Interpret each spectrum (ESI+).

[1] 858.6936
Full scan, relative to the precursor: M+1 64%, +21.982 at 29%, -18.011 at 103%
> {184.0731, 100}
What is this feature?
[M+H]+ of PC 41:1, C49H96NO8P (rule-based lipid annotation). Only the total of carbons and double bonds is known. Observed at 18.6 min. Energy setting: 30.
Peak assignments: 184.0731 = C5H15NO4P+

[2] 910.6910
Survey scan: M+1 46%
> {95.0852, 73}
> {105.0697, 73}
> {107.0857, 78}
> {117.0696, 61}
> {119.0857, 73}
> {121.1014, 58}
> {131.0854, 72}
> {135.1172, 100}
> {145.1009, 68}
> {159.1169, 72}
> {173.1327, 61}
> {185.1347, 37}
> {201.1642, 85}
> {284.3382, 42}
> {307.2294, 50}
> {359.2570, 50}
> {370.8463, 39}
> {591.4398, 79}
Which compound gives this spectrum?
The ion is C59H92NO6+. Class: Glycerolipids. Observed at 18.6 min. Energy setting: 30.
Peak assignments: 95.0852 = C7H11+ | 105.0697 = C8H9+ | 107.0857 = C8H11+ | 117.0696 = C9H9+ | 119.0857 = C9H11+ | 121.1014 = C9H13+ | 131.0854 = C10H11+ | 135.1172 = C10H15+ | 145.1009 = C11H13+ | 159.1169 = C12H15+ | 173.1327 = C13H17+ | 201.1642 = C15H21+ | 307.2294 = C22H29N+• | 359.2570 = C23H35O3+ | 591.4398 = C39H59O4+

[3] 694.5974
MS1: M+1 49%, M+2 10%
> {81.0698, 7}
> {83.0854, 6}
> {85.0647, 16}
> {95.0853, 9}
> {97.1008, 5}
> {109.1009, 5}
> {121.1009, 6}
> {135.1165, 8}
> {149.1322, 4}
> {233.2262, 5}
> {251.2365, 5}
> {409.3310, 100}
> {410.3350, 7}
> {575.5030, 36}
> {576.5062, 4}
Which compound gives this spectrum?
Likely formula C42H76O6 ([M+NH4]+, ion C42H80NO6+). Class: Glycerolipids. Observed at 18.6 min. Energy setting: 30.
Peak assignments: 81.0698 = C6H9+ | 83.0854 = C6H11+ | 85.0647 = C5H9O+ | 95.0853 = C7H11+ | 97.1008 = C7H13+ | 109.1009 = C8H13+ | 121.1009 = C9H13+ | 135.1165 = C10H15+ | 149.1322 = C11H17+ | 233.2262 = C17H29+ | 251.2365 = C17H31O+ | 409.3310 = C25H45O4+ | 575.5030 = C37H67O4+

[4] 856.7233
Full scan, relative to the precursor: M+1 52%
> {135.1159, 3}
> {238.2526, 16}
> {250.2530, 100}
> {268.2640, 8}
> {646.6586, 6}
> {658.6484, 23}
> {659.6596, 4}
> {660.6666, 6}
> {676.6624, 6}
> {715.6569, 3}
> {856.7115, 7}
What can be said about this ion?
Lipid HexCer 44:1;O3 (C50H97NO9, [M+H]+); chains and positions are not fixed. Observed at 18.6 min. Energy setting: 30.
Peak assignments: 238.2526 = C16H32N+ | 250.2530 = C17H32N+ | 658.6484 = C44H84NO2+ | 856.7115 = C50H98NO9+ (precursor)

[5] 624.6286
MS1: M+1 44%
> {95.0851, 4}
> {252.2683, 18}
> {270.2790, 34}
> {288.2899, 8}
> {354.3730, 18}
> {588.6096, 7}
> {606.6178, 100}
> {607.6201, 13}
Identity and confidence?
Likely formula C40H81NO3 ([M+H]+, ion C40H82NO3+). Class: Sphingolipids. Observed at 18.6 min. Energy setting: 30.
Peak assignments: 252.2683 = C17H34N+ | 270.2790 = C17H36NO+ | 288.2899 = C17H38NO2+ | 354.3730 = C23H48NO+ | 606.6178 = C40H80NO2+

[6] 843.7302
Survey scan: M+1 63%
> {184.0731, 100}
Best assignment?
Lipid SM 44:1;O2 (C49H99N2O6P, [M+H]+); chains and positions are not fixed. Observed at 18.7 min. Energy setting: 30.
Peak assignments: 184.0731 = C5H15NO4P+

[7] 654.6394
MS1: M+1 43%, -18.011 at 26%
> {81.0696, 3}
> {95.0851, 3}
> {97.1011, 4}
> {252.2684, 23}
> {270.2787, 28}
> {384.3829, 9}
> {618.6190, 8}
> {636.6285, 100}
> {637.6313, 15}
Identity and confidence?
Likely formula C41H83NO4 ([M+H]+, ion C41H84NO4+). Class: Sphingolipids. Observed at 18.7 min. Energy setting: 30.
Peak assignments: 252.2684 = C17H34N+ | 270.2787 = C17H36NO+ | 384.3829 = C24H50NO2+ | 636.6285 = C41H82NO3+

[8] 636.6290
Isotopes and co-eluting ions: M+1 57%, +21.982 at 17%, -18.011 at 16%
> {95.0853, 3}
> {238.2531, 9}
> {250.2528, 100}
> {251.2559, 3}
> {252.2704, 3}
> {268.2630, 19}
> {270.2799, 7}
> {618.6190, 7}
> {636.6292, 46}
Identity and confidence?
Likely formula C41H81NO3 ([M+H]+, ion C41H82NO3+). Class: Sphingolipids. Observed at 18.7 min. Energy setting: 30.
Peak assignments: 238.2531 = C16H32N+ | 250.2528 = C17H32N+ | 268.2630 = C17H34NO+ | 636.6292 = C41H82NO3+ (precursor)

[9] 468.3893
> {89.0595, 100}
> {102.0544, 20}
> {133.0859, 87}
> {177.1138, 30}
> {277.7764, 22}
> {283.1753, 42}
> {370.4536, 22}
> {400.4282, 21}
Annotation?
The ion is C24H54NO7+. Class: Organooxygen compounds. Observed at 18.7 min. Energy setting: 30.
Peak assignments: 283.1753 = C12H27O7+

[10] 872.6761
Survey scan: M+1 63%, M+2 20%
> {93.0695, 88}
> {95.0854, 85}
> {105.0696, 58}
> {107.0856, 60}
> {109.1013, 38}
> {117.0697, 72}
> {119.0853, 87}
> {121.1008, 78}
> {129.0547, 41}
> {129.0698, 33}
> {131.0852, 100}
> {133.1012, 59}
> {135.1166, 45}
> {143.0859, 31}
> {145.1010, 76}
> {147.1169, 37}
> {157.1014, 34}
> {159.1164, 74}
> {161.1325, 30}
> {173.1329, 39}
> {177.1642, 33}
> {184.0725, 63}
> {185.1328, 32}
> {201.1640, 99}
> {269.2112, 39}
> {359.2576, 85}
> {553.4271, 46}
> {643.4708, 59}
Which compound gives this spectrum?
Level 4: C56H90NO6+. Observed at 18.7 min. Energy setting: 30.
Peak assignments: 93.0695 = C7H9+ | 95.0854 = C7H11+ | 105.0696 = C8H9+ | 107.0856 = C8H11+ | 109.1013 = C8H13+ | 117.0697 = C9H9+ | 119.0853 = C9H11+ | 121.1008 = C9H13+ | 129.0547 = C6H9O3+ | 129.0698 = C10H9+ | 131.0852 = C10H11+ | 133.1012 = C10H13+ | 135.1166 = C10H15+ | 143.0859 = C11H11+ | 145.1010 = C11H13+ | 147.1169 = C11H15+ | 157.1014 = C12H13+ | 159.1164 = C12H15+ | 161.1325 = C12H17+ | 173.1329 = C13H17+ | 177.1642 = C13H21+ | 184.0725 = C9H12O4+• | 185.1328 = C14H17+ | 201.1640 = C15H21+ | 269.2112 = C16H29O3+ | 359.2576 = C23H35O3+ | 553.4271 = C39H55NO+• | 643.4708 = C43H63O4+

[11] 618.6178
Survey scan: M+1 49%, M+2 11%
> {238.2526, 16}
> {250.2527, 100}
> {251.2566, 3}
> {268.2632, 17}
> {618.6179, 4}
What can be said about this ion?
The ion is C41H80NO2+. Class: Sphingolipids. Observed at 18.7 min. Energy setting: 30.
Peak assignments: 238.2526 = C16H32N+ | 250.2527 = C17H32N+ | 268.2632 = C17H34NO+ | 618.6179 = C41H80NO2+ (precursor)

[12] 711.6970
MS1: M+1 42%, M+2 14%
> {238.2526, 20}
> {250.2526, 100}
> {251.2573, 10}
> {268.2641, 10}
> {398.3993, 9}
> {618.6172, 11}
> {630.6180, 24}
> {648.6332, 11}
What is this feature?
The ion is C44H91N2O4+. Class: Sphingolipids. Observed at 18.7 min. Energy setting: 30.
Peak assignments: 238.2526 = C16H32N+ | 250.2526 = C17H32N+ | 398.3993 = C25H52NO2+ | 618.6172 = C41H80NO2+ | 630.6180 = C42H80NO2+

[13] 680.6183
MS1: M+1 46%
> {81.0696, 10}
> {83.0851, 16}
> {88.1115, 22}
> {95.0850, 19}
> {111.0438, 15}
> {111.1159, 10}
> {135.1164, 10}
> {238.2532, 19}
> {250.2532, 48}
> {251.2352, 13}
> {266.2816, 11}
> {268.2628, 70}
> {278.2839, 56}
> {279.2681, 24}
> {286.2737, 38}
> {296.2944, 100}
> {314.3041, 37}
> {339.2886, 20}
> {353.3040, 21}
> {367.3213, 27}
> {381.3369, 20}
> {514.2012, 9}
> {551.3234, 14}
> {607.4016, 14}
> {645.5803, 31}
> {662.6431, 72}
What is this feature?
The ion is C42H82NO5+. Class: Glycerolipids. Observed at 18.8 min. Energy setting: 30.
Peak assignments: 81.0696 = C6H9+ | 83.0851 = C6H11+ | 95.0850 = C7H11+ | 111.0438 = C6H7O2+ | 111.1159 = C8H15+ | 135.1164 = C10H15+ | 238.2532 = C16H32N+ | 250.2532 = C17H32N+ | 268.2628 = C17H34NO+ | 278.2839 = C19H36N+ | 279.2681 = C19H35O+ | 286.2737 = C17H36NO2+ | 296.2944 = C19H38NO+ | 314.3041 = C19H40NO2+ | 339.2886 = C21H39O3+ | 353.3040 = C22H41O3+ | 645.5803 = C42H77O4+

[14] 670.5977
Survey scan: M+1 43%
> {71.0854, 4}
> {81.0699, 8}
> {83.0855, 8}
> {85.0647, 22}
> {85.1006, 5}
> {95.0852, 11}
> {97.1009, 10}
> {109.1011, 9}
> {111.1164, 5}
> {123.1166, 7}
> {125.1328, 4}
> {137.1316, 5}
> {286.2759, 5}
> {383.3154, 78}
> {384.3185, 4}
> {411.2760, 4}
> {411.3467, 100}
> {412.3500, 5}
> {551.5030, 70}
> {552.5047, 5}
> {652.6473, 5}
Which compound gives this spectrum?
Ion formula probably C40H80NO6+. Observed at 18.8 min. Energy setting: 30.
Peak assignments: 71.0854 = C5H11+ | 81.0699 = C6H9+ | 83.0855 = C6H11+ | 85.0647 = C5H9O+ | 85.1006 = C6H13+ | 95.0852 = C7H11+ | 97.1009 = C7H13+ | 109.1011 = C8H13+ | 111.1164 = C8H15+ | 123.1166 = C9H15+ | 125.1328 = C9H17+ | 137.1316 = C10H17+ | 383.3154 = C23H43O4+ | 411.3467 = C25H47O4+ | 551.5030 = C35H67O4+

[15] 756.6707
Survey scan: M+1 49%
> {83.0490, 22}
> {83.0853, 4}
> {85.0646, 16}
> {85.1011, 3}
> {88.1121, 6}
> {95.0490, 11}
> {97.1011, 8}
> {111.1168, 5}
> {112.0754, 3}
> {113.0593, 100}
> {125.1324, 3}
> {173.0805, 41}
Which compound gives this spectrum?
Ion formula probably C45H90NO7+. Observed at 18.8 min. Energy setting: 30.
Peak assignments: 83.0490 = C5H7O+ | 83.0853 = C6H11+ | 85.0646 = C5H9O+ | 95.0490 = C6H7O+ | 97.1011 = C7H13+ | 111.1168 = C8H15+ | 113.0593 = C6H9O2+ | 173.0805 = C8H13O4+

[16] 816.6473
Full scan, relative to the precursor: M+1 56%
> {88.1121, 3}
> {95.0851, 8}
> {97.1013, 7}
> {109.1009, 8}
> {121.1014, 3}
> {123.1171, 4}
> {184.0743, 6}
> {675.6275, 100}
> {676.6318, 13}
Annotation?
The ion is C46H91NO8P+. Class: Glycerophospholipids. Observed at 18.8 min. Energy setting: 30.
Peak assignments: 95.0851 = C7H11+ | 97.1013 = C7H13+ | 109.1009 = C8H13+ | 184.0743 = C12H10NO+ | 675.6275 = C44H83O4+

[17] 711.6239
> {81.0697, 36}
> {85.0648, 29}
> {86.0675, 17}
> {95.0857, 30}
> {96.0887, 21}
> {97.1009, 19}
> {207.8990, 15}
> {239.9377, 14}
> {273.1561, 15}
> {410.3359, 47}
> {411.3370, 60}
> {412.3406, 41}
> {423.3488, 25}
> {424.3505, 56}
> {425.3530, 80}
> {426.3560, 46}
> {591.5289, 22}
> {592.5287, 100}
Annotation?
The ion is C42H83N2O6+. This ion alone may not settle the call. Observed at 18.8 min. Energy setting: 30.
Peak assignments: 81.0697 = C6H9+ | 85.0648 = C5H9O+ | 95.0857 = C7H11+ | 97.1009 = C7H13+ | 412.3406 = C24H46NO4+ | 426.3560 = C25H48NO4+ | 591.5289 = C33H71N2O6+ | 592.5287 = C37H70NO4+

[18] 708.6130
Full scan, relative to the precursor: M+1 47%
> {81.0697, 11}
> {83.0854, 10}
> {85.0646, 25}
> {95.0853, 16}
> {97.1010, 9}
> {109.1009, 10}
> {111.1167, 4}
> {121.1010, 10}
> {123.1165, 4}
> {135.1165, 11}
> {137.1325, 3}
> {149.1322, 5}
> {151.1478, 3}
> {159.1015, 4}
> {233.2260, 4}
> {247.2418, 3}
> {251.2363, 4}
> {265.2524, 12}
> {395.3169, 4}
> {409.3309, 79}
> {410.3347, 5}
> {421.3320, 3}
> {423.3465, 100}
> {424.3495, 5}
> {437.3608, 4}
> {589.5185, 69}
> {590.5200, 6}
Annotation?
Ion formula probably C43H82NO6+. Observed at 18.9 min. Energy setting: 30.
Peak assignments: 81.0697 = C6H9+ | 83.0854 = C6H11+ | 85.0646 = C5H9O+ | 95.0853 = C7H11+ | 97.1010 = C7H13+ | 109.1009 = C8H13+ | 111.1167 = C8H15+ | 121.1010 = C9H13+ | 123.1165 = C9H15+ | 135.1165 = C10H15+ | 149.1322 = C11H17+ | 265.2524 = C18H33O+ | 409.3309 = C25H45O4+ | 423.3465 = C26H47O4+ | 589.5185 = C38H69O4+

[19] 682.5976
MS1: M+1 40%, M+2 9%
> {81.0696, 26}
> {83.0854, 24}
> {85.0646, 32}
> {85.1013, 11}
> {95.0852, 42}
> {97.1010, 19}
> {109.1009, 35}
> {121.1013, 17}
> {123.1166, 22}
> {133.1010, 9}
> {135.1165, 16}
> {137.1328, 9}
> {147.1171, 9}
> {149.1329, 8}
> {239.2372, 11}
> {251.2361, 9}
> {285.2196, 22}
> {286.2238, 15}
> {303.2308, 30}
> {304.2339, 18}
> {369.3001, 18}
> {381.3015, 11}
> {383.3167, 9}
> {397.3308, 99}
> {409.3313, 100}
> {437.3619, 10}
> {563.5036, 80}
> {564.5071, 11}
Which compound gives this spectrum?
The ion is C41H80NO6+. Class: Glycerolipids. Observed at 18.9 min. Energy setting: 30.
Peak assignments: 81.0696 = C6H9+ | 83.0854 = C6H11+ | 85.0646 = C5H9O+ | 85.1013 = C6H13+ | 95.0852 = C7H11+ | 97.1010 = C7H13+ | 109.1009 = C8H13+ | 121.1013 = C9H13+ | 123.1166 = C9H15+ | 133.1010 = C10H13+ | 135.1165 = C10H15+ | 137.1328 = C10H17+ | 147.1171 = C11H15+ | 149.1329 = C11H17+ | 239.2372 = C16H31O+ | 251.2361 = C17H31O+ | 303.2308 = C20H31O2+ | 369.3001 = C22H41O4+ | 397.3308 = C24H45O4+ | 409.3313 = C25H45O4+ | 437.3619 = C27H49O4+ | 563.5036 = C36H67O4+

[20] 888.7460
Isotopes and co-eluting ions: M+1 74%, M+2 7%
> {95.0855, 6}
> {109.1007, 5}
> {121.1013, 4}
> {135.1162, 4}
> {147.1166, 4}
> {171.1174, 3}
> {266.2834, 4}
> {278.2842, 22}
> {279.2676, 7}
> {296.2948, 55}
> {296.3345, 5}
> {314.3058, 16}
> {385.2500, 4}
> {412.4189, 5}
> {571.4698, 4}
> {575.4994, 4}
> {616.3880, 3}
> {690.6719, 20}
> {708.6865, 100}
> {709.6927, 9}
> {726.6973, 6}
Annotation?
Likely formula C51H101NO10 ([M+H]+, ion C51H102NO10+). Class: Sphingolipids. Observed at 18.9 min. Energy setting: 30.
Peak assignments: 95.0855 = C7H11+ | 109.1007 = C8H13+ | 121.1013 = C9H13+ | 135.1162 = C10H15+ | 147.1166 = C11H15+ | 278.2842 = C19H36N+ | 279.2676 = C19H35O+ | 296.2948 = C19H38NO+ | 708.6865 = C45H90NO4+ | 726.6973 = C45H92NO5+

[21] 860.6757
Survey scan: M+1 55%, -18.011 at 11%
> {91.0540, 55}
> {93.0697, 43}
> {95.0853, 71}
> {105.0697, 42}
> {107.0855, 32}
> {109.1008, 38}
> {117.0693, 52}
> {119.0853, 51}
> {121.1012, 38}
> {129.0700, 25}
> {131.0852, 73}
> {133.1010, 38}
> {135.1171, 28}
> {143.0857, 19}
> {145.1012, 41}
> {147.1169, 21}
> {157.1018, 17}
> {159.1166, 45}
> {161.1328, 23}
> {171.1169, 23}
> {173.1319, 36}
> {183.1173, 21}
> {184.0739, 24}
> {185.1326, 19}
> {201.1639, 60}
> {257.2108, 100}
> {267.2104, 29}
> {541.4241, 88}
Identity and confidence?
Level 3: TG 52:10 | C55H86O6 | [M+NH4]+. Observed at 18.9 min. Energy setting: 30.
Peak assignments: 91.0540 = C7H7+ | 93.0697 = C7H9+ | 95.0853 = C7H11+ | 105.0697 = C8H9+ | 107.0855 = C8H11+ | 109.1008 = C8H13+ | 117.0693 = C9H9+ | 119.0853 = C9H11+ | 121.1012 = C9H13+ | 129.0700 = C10H9+ | 131.0852 = C10H11+ | 133.1010 = C10H13+ | 135.1171 = C10H15+ | 143.0857 = C11H11+ | 145.1012 = C11H13+ | 147.1169 = C11H15+ | 159.1166 = C12H15+ | 161.1328 = C12H17+ | 171.1169 = C13H15+ | 173.1319 = C13H17+ | 183.1173 = C14H15+ | 185.1326 = C14H17+ | 201.1639 = C15H21+ | 257.2108 = C15H29O3+ | 267.2104 = C20H27+ | 541.4241 = C35H57O4+

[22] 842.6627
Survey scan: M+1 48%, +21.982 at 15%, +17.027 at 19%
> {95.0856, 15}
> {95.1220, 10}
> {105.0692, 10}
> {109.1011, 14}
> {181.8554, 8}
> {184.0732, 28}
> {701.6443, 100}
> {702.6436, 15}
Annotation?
The ion is C48H93NO8P+. Class: Glycerophospholipids. Observed at 18.9 min. Energy setting: 30.
Peak assignments: 95.0856 = C7H11+ | 105.0692 = C8H9+ | 109.1011 = C8H13+ | 184.0732 = C5H15NO4P+ | 701.6443 = C46H85O4+

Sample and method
Organism: Caenorhabditis elegans
Acquired on: Thermo Orbitrap ID-X Tribrid
Time: day 1 adult
Material: whole worms (day 1 adults)
Method: positive mode lipidomics, C18
Genotype: wild type
Medium: NGM plates with OP50, 51 mM NaCl
Sample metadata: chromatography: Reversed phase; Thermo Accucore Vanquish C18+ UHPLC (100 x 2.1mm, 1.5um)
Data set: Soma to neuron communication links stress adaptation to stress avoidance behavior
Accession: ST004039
